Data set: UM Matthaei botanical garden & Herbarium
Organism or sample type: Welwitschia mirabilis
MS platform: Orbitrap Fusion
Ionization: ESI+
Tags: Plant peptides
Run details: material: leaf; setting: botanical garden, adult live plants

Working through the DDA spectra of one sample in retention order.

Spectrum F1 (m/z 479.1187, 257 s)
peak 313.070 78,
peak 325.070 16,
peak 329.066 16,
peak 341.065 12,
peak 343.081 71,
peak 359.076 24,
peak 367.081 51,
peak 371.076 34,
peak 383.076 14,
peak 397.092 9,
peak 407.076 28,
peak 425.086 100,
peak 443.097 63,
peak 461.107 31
The ion is C22H23O12+. Estimated probability 1.00.

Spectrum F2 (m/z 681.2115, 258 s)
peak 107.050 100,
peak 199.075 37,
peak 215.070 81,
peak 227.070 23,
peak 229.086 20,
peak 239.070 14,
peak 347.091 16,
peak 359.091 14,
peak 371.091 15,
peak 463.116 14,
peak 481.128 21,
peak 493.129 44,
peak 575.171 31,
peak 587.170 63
The ion is C42H33O9+. Estimated probability 1.00.

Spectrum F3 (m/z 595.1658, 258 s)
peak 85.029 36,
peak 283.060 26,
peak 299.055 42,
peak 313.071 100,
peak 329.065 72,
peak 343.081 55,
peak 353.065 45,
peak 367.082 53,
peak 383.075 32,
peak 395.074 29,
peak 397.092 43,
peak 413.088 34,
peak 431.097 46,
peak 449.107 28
The ion is C27H31O15+. Estimated probability 1.00.
